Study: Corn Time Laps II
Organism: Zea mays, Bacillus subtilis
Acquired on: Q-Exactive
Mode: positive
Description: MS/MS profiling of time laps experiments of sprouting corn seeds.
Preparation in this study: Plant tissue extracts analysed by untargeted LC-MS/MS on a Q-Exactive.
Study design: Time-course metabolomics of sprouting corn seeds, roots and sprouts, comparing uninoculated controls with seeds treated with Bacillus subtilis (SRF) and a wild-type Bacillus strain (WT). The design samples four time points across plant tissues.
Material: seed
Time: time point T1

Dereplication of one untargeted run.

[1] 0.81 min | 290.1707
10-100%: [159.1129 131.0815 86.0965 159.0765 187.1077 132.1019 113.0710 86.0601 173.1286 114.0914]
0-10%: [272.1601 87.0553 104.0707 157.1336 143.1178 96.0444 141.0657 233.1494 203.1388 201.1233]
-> Likely formula C12H23N3O5 ([M+H]+, ion C12H24N3O5+). Estimated probability 1.00.
Annotated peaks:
86.0601 = C4H8NO+
86.0965 = C5H12N+
87.0553 = C3H7N2O+
96.0444 = C5H6NO+
104.0707 = C4H10NO2+
113.0710 = C5H9N2O+
114.0914 = C6H12NO+
131.0815 = C5H11N2O2+
132.1019 = C6H14NO2+
141.0657 = C6H9N2O2+
143.1178 = C7H15N2O+
157.1336 = C8H17N2O+
159.0765 = C6H11N2O3+
159.1129 = C7H15N2O2+
173.1286 = C8H17N2O2+
187.1077 = C8H15N2O3+
272.1601 = C12H22N3O4+ (loss of H2O)

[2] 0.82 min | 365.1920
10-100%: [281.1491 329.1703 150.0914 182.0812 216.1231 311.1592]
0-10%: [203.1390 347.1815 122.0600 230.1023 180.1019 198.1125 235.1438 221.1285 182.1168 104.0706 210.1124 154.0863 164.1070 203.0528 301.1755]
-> Likely formula C15H28N2O8 ([M+H]+, ion C15H29N2O8+). Estimated probability 0.96.
Annotated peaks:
122.0600 = C7H8NO+
150.0914 = C9H12NO+
180.1019 = C10H14NO2+
182.0812 = C9H12NO3+
198.1125 = C10H16NO3+
203.1390 = C9H19N2O3+
216.1231 = C10H18NO4+
230.1023 = C10H16NO5+
235.1438 = C13H19N2O2+
281.1491 = C14H21N2O4+ (loss of CH8O4)
311.1592 = C15H23N2O5+ (loss of 3 H2O)
329.1703 = C15H25N2O6+ (loss of 2 H2O)
347.1815 = C15H27N2O7+ (loss of H2O)

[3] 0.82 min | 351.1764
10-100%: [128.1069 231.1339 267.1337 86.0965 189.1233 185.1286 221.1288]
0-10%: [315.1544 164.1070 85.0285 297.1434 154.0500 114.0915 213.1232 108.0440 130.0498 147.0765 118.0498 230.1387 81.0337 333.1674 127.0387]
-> Likely formula C14H26N2O8 ([M+H]+, ion C14H27N2O8+). Estimated probability 0.96.
Annotated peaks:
85.0285 = C4H5O2+
86.0965 = C5H12N+
108.0440 = C6H6NO+
114.0915 = C6H12NO+
128.1069 = C7H14NO+
154.0500 = C7H8NO3+
164.1070 = C10H14NO+
185.1286 = C9H17N2O2+
189.1233 = C8H17N2O3+
213.1232 = C10H17N2O3+
221.1288 = C12H17N2O2+
231.1339 = C10H19N2O4+
267.1337 = C13H19N2O4+ (loss of CH8O4)
297.1434 = C14H21N2O5+ (loss of 3 H2O)
315.1544 = C14H23N2O6+ (loss of 2 H2O)

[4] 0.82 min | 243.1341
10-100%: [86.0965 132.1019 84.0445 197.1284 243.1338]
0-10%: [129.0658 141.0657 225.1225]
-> Composition C11H19N2O4+; not identified further. Likely class: Carboxylic acids and derivatives. Estimated probability 1.00.
Annotated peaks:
84.0445 = C4H6NO+
86.0965 = C5H12N+
129.0658 = C5H9N2O2+
132.1019 = C6H14NO2+
141.0657 = C6H9N2O2+
197.1284 = C10H17N2O2+ (loss of CH2O2)
243.1338 = C11H19N2O4+ (precursor)

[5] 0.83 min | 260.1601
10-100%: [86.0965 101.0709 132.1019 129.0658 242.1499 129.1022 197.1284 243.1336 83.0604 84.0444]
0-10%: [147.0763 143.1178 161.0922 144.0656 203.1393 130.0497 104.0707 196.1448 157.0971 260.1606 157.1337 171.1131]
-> Composition C11H22N3O4+; not identified further. Likely class: Carboxylic acids and derivatives. Estimated probability 1.00.
Annotated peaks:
83.0604 = C4H7N2+
84.0444 = C4H6NO+
86.0965 = C5H12N+
101.0709 = C4H9N2O+
104.0707 = C4H10NO2+
129.0658 = C5H9N2O2+
129.1022 = C6H13N2O+
130.0497 = C5H8NO3+
132.1019 = C6H14NO2+
143.1178 = C7H15N2O+
144.0656 = C6H10NO3+
147.0763 = C5H11N2O3+
157.0971 = C7H13N2O2+
161.0922 = C6H13N2O3+ (loss of C5H9NO)
196.1448 = C10H18N3O+ (loss of CH2O2 + H2O)
197.1284 = C10H17N2O2+ (loss of CH5NO2)
203.1393 = C9H19N2O3+ (loss of C2H3NO)
242.1499 = C11H20N3O3+ (loss of H2O)
243.1336 = C11H19N2O4+ (loss of NH3)
260.1606 = C11H22N3O4+ (precursor)

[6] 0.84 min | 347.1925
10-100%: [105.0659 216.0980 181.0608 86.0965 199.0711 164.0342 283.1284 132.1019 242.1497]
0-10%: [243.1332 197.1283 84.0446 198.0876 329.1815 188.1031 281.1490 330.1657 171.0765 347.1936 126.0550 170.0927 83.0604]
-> Likely formula C14H26N4O6 ([M+H]+, ion C14H27N4O6+). Likely class: Carboxylic acids and derivatives. Estimated probability 1.00.
Annotated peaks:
84.0446 = C4H6NO+
86.0965 = C5H12N+
105.0659 = C3H9N2O2+
126.0550 = C6H8NO2+
132.1019 = C6H14NO2+
164.0342 = C8H6NO3+
171.0765 = C7H11N2O3+
181.0608 = C8H9N2O3+
188.1031 = C7H14N3O3+
197.1283 = C10H17N2O2+
198.0876 = C8H12N3O3+
199.0711 = C8H11N2O4+
216.0980 = C8H14N3O4+
242.1497 = C11H20N3O3+
243.1332 = C11H19N2O4+
283.1284 = C13H19N2O5+ (loss of CH8N2O)
329.1815 = C14H25N4O5+ (loss of H2O)
330.1657 = C14H24N3O6+ (loss of NH3)
347.1936 = C14H27N4O6+ (precursor)

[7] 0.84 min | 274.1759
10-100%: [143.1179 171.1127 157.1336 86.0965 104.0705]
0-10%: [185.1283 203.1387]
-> Likely formula C12H23N3O4 ([M+H]+, ion C12H24N3O4+). Estimated probability 0.97.
Annotated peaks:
86.0965 = C5H12N+
104.0705 = C4H10NO2+
143.1179 = C7H15N2O+
157.1336 = C8H17N2O+
171.1127 = C8H15N2O2+
185.1283 = C9H17N2O2+ (loss of C3H7NO2)
203.1387 = C9H19N2O3+ (loss of C3H5NO)

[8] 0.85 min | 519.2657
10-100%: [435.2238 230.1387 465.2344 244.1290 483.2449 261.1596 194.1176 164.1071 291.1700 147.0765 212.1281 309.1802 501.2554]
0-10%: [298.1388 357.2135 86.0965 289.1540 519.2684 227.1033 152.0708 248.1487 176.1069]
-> Likely formula C22H38N4O10 ([M+H]+, ion C22H39N4O10+). Likely class: Carboxylic acids and derivatives. Estimated probability 0.94.
Annotated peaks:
86.0965 = C5H12N+
147.0765 = C5H11N2O3+
152.0708 = C8H10NO2+
164.1071 = C10H14NO+
176.1069 = C11H14NO+
194.1176 = C11H16NO2+
212.1281 = C11H18NO3+
227.1033 = C10H15N2O4+
230.1387 = C11H20NO4+
244.1290 = C10H18N3O4+
248.1487 = C11H22NO5+
261.1596 = C15H21N2O2+
291.1700 = C16H23N2O3+
298.1388 = C13H20N3O5+
309.1802 = C16H25N2O4+
357.2135 = C16H29N4O5+
465.2344 = C22H33N4O7+ (loss of 3 H2O)
483.2449 = C22H35N4O8+ (loss of 2 H2O)
501.2554 = C22H37N4O9+ (loss of H2O)
519.2684 = C22H39N4O10+ (precursor)
